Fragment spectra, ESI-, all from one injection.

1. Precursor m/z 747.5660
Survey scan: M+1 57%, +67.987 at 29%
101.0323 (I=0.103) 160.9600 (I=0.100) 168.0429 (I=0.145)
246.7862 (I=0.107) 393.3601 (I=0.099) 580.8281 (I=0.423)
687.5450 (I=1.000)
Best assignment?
Level 3: SM 34:1;O2 | C39H79N2O6P | [M+HCOO]-. Only the total of carbons and double bonds is known. Elutes at 450 s. CE 25.
Peaks:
- 687.5450 = C38H76N2O6P- (loss of C2H4O2)
- 168.0429 = C4H11NO4P-

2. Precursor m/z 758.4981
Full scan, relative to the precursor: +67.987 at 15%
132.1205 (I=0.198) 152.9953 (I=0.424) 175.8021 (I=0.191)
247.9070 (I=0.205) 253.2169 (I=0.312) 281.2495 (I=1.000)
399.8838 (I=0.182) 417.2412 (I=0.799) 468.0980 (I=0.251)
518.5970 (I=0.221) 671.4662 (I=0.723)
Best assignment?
phosphatidylserine; PS 16:1_18:1; C40H74NO10P; [M-H]-. Elutes at 443 s. CE 25.
Peaks:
- 671.4662 = C37H68O8P- (loss of C3H5NO2)
- 417.2412 = C21H38O6P-
- 253.2169 = C16H29O2-
- 152.9953 = C3H6O5P-

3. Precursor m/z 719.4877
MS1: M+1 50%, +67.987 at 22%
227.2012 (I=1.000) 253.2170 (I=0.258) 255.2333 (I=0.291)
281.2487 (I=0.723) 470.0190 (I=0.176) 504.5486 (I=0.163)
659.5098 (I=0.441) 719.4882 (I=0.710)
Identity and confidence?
Ion C38H72O10P-, likely [M-H]- of C38H73O10P; structure open. Class: Glycerophospholipids. Elutes at 441 s. CE 25.
Peaks:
- 719.4882 = precursor
- 281.2487 = C18H33O2-
- 255.2333 = C16H31O2-
- 253.2170 = C16H29O2-
- 227.2012 = C14H27O2-

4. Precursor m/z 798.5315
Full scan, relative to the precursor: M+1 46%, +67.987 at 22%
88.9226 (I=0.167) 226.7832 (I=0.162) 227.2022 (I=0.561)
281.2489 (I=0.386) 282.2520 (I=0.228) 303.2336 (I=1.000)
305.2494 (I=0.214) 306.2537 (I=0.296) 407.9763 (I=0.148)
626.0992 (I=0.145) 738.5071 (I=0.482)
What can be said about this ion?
PC 14:0_20:4, C42H76NO8P, [M+HCOO]-; phosphatidylcholine by its class-specific fragments. Chain lengths come from the fragments; sn-positions and double-bond positions are open. Elutes at 438 s. CE 25.
Peaks:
- 738.5071 = C41H73NO8P- (loss of C2H4O2)
- 305.2494 = C20H33O2-
- 303.2336 = C20H31O2-
- 281.2489 = C18H33O2-
- 227.2022 = C14H27O2-

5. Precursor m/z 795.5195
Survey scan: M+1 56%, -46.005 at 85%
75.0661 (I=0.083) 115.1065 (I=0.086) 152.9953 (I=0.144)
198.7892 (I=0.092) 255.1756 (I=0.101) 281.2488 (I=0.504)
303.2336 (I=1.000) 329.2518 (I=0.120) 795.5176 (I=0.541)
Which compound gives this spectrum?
phosphatidylglycerol (or its isomer BMP); PG 18:1_20:4; C44H77O10P; [M-H]-. Double-bond positions are not determined. Elutes at 453 s. CE 25.
Peaks:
- 795.5176 = precursor
- 303.2336 = C20H31O2-
- 281.2488 = C18H33O2-
- 255.1756 = C18H23O-
- 152.9953 = C3H6O5P-

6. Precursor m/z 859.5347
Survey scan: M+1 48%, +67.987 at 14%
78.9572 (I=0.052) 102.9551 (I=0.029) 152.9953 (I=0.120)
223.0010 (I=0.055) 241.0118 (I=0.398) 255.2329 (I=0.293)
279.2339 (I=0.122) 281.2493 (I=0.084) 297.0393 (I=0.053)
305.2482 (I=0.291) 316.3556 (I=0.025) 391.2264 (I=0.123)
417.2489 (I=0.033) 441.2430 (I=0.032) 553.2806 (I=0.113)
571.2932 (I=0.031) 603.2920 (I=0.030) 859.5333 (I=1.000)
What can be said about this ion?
Lipid: PI 16:0_20:3 (C45H81O13P, [M-H]-). Double-bond positions are not determined. Elutes at 455 s. CE 25.
Peaks:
- 859.5333 = precursor
- 603.2920 = C29H48O11P-
- 441.2430 = C30H33O3-
- 417.2489 = C21H37O8-
- 391.2264 = C19H36O6P-
- 305.2482 = C20H33O2-
- 297.0393 = C16H9O6-
- 281.2493 = C18H33O2-
- 255.2329 = C16H31O2-
- 241.0118 = C6H10O8P-
- 223.0010 = C6H8O7P-
- 152.9953 = C3H6O5P-

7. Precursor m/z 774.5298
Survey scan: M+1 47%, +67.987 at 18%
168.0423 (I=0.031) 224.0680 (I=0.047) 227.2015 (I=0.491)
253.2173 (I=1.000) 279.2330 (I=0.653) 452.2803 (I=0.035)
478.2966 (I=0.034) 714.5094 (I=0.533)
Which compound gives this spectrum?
[M+HCOO]- of PC 32:2, C40H76NO8P (rule-based lipid annotation). Sum composition; the individual chains are not resolved. Elutes at 445 s. CE 25.
Peaks:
- 714.5094 = C39H73NO8P- (loss of C2H4O2)
- 279.2330 = C18H31O2-
- 253.2173 = C16H29O2-
- 227.2015 = C14H27O2-

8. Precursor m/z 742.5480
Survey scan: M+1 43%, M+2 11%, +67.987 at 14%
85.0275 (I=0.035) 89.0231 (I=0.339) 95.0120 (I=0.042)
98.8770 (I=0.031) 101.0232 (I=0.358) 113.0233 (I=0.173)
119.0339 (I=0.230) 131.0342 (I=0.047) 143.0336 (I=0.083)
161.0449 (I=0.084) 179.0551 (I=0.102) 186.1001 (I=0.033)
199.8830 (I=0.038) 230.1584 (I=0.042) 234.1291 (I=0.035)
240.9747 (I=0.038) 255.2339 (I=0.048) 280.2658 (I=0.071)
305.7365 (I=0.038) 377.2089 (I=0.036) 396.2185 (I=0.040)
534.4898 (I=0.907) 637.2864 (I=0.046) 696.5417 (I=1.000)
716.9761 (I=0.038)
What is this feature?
Composition C41H76NO10-; not identified further. Class: Sphingolipids. Elutes at 449 s. CE 25.
Peaks:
- 696.5417 = C40H74NO8- (loss of CH2O2)
- 534.4898 = C34H64NO3-
- 179.0551 = C6H11O6-
- 161.0449 = C6H9O5-
- 131.0342 = C5H7O4-

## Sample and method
Mass spectrometer: Thermo Q Exactive Orbitrap
Preparation in this study: Cell pellets extracted with methanol-chloroform, organic phase dried and reconstituted in 50% isopropanol/acetonitrile; reversed-phase C18 UPLC (CSH), Q Exactive Orbitrap, DDA, positive and negative modes.
Method: negative ion mode
Run type: pooled QC
Run details: chromatography: Reversed phase; ACQUITY UPLC CSH C18 (150 x 2.1mm,1.7um); material: Renal cancer cells (RCC4)
Data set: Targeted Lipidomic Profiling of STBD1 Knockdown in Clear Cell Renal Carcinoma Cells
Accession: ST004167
